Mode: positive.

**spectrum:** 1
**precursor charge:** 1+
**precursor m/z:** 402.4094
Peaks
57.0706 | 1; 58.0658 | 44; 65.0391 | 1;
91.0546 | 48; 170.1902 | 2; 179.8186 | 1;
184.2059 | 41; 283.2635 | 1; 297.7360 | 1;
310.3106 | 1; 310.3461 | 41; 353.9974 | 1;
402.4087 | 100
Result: Composition C28H52N+; not identified further. Class: Benzene and substituted derivatives. (p = 1.00). RT 7.9 min.
Annotated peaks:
m/z 402.4087 C28H52N+ (precursor)
m/z 310.3461 C21H44N+ loss of C7H8
m/z 184.2059 C12H26N+
m/z 170.1902 C11H24N+
m/z 91.0546 C7H7+
m/z 58.0658 C3H8N+

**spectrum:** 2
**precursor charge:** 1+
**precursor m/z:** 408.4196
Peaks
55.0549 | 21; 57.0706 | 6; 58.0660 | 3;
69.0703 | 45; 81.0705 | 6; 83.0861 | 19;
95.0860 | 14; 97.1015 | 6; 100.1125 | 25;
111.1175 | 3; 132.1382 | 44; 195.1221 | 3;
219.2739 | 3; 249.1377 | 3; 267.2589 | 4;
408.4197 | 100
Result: Best ion formula, uncertain: C27H54NO+. (p = 0.51). RT 8.0 min.
Annotated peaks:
m/z 408.4197 C27H54NO+ (precursor)
m/z 132.1382 C7H18NO+
m/z 111.1175 C8H15+
m/z 100.1125 C6H14N+
m/z 97.1015 C7H13+
m/z 95.0860 C7H11+
m/z 83.0861 C6H11+
m/z 81.0705 C6H9+
m/z 69.0703 C5H9+
m/z 58.0660 C3H8N+
m/z 57.0706 C4H9+
m/z 55.0549 C4H7+

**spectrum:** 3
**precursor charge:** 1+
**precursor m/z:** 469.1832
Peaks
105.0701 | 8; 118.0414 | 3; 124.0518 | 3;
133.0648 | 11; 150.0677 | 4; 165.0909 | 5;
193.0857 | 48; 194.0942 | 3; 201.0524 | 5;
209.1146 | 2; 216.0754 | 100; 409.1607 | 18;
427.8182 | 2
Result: C24H30NaO8+; most likely C24H30O8 as [M+Na]+. No structure assigned. (p = 0.96). RT 5.8 min.
Annotated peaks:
m/z 409.1607 C22H26NaO6+ loss of C2H4O2
m/z 216.0754 C11H13NaO3+•
m/z 201.0524 C10H10NaO3+
m/z 193.0857 C11H13O3+
m/z 165.0909 C10H13O2+
m/z 133.0648 C9H9O+
m/z 105.0701 C8H9+

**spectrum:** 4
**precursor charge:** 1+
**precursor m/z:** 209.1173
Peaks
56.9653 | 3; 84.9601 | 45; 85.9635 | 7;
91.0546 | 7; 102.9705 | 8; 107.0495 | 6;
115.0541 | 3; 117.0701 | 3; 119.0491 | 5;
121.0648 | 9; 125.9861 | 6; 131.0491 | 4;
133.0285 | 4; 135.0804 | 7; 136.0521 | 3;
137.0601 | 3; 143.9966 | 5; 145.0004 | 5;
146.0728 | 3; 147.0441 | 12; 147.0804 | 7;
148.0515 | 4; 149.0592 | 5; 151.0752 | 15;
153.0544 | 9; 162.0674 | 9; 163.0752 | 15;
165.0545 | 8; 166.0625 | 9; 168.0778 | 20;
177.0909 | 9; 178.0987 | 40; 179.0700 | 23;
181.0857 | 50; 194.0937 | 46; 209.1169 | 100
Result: Composition C12H17O3+; not identified further. (p = 1.00). RT 6.5 min.
Ranked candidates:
0.06 alpha-Asarone, CC=Cc1cc(OC)c(OC)cc1OC as [M+H]+
0.06 Isoelemicin, CC=Cc1cc(OC)c(OC)c(OC)c1 as [M+H]+
0.03 1-(3,4,5-trimethoxyphenyl)propan-2-ol, COc1cc(CC(C)O)cc(OC)c1OC as [M+H-H2O]+ (in silico)
0.85 something else
Annotated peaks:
m/z 209.1169 C12H17O3+ (precursor)
m/z 194.0937 C11H14O3+•
m/z 181.0857 C10H13O3+ loss of C2H4
m/z 179.0700 C10H11O3+ loss of C2H6
m/z 178.0987 C11H14O2+•
m/z 177.0909 C11H13O2+ loss of CH4O
m/z 168.0778 C9H12O3+•
m/z 166.0625 C9H10O3+•
m/z 165.0545 C9H9O3+ loss of C3H8
m/z 163.0752 C10H11O2+ loss of C2H6O
m/z 162.0674 C10H10O2+•
m/z 153.0544 C8H9O3+ loss of C4H8
m/z 151.0752 C9H11O2+ loss of C3H6O
m/z 149.0592 C9H9O2+ loss of C3H8O
m/z 147.0804 C10H11O+ loss of C2H6O2
m/z 147.0441 C9H7O2+ loss of C3H10O
m/z 137.0601 C8H9O2+ loss of C4H8O
m/z 135.0804 C9H11O+ loss of C3H6O2
m/z 131.0491 C9H7O+ loss of C3H10O2
m/z 121.0648 C8H9O+ loss of C4H8O2
m/z 119.0491 C8H7O+ loss of C4H10O2
m/z 117.0701 C9H9+ loss of C3H8O3
m/z 115.0541 C9H7+ loss of C3H10O3
m/z 107.0495 C7H7O+ loss of C5H10O2
m/z 91.0546 C7H7+ loss of C5H10O3

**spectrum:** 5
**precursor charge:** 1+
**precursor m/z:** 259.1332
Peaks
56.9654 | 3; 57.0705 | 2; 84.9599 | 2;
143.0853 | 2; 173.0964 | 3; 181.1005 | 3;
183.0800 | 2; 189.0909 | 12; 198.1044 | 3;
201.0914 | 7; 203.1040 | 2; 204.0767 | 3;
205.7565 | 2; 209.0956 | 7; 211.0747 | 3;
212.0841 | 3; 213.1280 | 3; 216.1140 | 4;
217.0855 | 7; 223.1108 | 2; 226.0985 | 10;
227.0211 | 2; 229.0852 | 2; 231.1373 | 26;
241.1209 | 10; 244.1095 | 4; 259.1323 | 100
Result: Composition C16H19O3+; not identified further. (p = 1.00). RT 6.6 min.
Ranked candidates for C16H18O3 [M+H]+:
0.08 7-methoxy-2,5-dimethyl-8-propan-2-ylnaphthalene-1,4-dione, COc1cc(C)c2c(c1C(C)C)C(=O)C(C)=CC2=O
0.07 COc1cc(C)c2c(c1C(C)C)C=C(C)C(=O)C2=O
0.85 something else
Annotated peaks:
m/z 259.1323 C16H19O3+ (precursor)
m/z 244.1095 C15H16O3+•
m/z 231.1373 C15H19O2+ loss of CO
m/z 229.0852 C14H13O3+ loss of C2H6
m/z 226.0985 C15H14O2+•
m/z 217.0855 C13H13O3+ loss of C3H6
m/z 216.1140 C14H16O2+•
m/z 213.1280 C15H17O+ loss of CH2O2
m/z 212.0841 C14H12O2+•
m/z 211.0747 C14H11O2+ loss of C2H8O
m/z 209.0956 C15H13O+ loss of CH6O2
m/z 201.0914 C13H13O2+ loss of C3H6O
m/z 198.1044 C14H14O+•
m/z 189.0909 C12H13O2+ loss of C4H6O
m/z 183.0800 C13H11O+ loss of C3H8O2
m/z 173.0964 C12H13O+ loss of C4H6O2
m/z 143.0853 C11H11+ loss of C5H8O3
m/z 57.0705 C4H9+

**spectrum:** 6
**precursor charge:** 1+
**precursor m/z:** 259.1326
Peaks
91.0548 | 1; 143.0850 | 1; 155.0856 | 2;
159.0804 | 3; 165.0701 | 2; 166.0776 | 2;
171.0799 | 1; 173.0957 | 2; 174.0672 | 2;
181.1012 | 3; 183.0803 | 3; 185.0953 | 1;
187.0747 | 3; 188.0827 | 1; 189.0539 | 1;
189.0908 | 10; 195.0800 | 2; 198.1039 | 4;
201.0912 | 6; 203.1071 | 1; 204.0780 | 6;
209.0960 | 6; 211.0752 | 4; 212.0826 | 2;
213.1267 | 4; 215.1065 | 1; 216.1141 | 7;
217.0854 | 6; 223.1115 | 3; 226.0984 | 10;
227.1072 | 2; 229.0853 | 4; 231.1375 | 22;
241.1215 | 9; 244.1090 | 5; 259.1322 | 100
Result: Composition C16H19O3+; not identified further. (p = 1.00). RT 6.0 min.
Annotated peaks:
m/z 259.1322 C16H19O3+ (precursor)
m/z 244.1090 C15H16O3+•
m/z 241.1215 C16H17O2+ loss of H2O
m/z 231.1375 C15H19O2+ loss of CO
m/z 229.0853 C14H13O3+ loss of C2H6
m/z 227.1072 C15H15O2+ loss of CH4O
m/z 226.0984 C15H14O2+•
m/z 223.1115 C16H15O+ loss of 2 H2O
m/z 217.0854 C13H13O3+ loss of C3H6
m/z 216.1141 C14H16O2+•
m/z 213.1267 C15H17O+ loss of CH2O2
m/z 211.0752 C14H11O2+ loss of C2H8O
m/z 209.0960 C15H13O+ loss of CH6O2
m/z 204.0780 C12H12O3+•
m/z 203.1071 C13H15O2+ loss of C3H4O
m/z 201.0912 C13H13O2+ loss of C3H6O
m/z 198.1039 C14H14O+•
m/z 195.0800 C14H11O+ loss of C2H8O2
m/z 189.0908 C12H13O2+ loss of C4H6O
m/z 183.0803 C13H11O+ loss of C3H8O2
m/z 181.1012 C14H13+ loss of C2H6O3
m/z 173.0957 C12H13O+ loss of C4H6O2
m/z 171.0799 C12H11O+ loss of C4H8O2
m/z 165.0701 C13H9+ loss of C3H10O3
m/z 159.0804 C11H11O+ loss of C5H8O2
m/z 155.0856 C12H11+ loss of C4H8O3
m/z 143.0850 C11H11+ loss of C5H8O3
m/z 91.0548 C7H7+ loss of C9H12O3

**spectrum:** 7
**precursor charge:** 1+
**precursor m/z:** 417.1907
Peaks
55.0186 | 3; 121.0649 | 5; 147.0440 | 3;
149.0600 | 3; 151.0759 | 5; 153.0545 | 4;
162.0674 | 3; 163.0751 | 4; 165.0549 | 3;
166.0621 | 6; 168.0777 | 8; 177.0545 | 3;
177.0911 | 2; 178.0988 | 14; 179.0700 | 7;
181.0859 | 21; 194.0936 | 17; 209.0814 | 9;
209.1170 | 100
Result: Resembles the [M+H-H2O]+ spectrum of 3-[3-methoxy-4-[1-(3,4,5-trimethoxyphenyl)propan-2-yloxy]phenyl]prop-2-en-1-ol (COc1cc(C=CCO)ccc1OC(C)Cc1cc(OC)c(OC)c(OC)c1, m/z 371.1853); the precursor differs by +CH2O2. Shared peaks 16, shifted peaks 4. That gives C23H29O7+. The formula is firmer than the structure. RT 5.6 min.
Annotated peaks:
m/z 209.1170 C12H17O3+
m/z 209.0814 C11H13O4+
m/z 194.0936 C11H14O3+•
m/z 181.0859 C10H13O3+
m/z 179.0700 C10H11O3+
m/z 178.0988 C11H14O2+•
m/z 177.0911 C11H13O2+
m/z 177.0545 C10H9O3+
m/z 165.0549 C9H9O3+
m/z 163.0751 C10H11O2+
m/z 153.0545 C8H9O3+
m/z 151.0759 C9H11O2+
m/z 149.0600 C9H9O2+
m/z 147.0440 C9H7O2+
m/z 121.0649 C8H9O+

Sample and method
Mass spectrometer: Q Exactive Plus
Extract: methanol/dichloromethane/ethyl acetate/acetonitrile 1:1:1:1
State: AL
Setting: city: Birmingham
Material: backyard soil
Method: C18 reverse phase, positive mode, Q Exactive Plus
Dataset: Universtiy of Oklahoma USA soils 2019
Tags: soil, citizen science
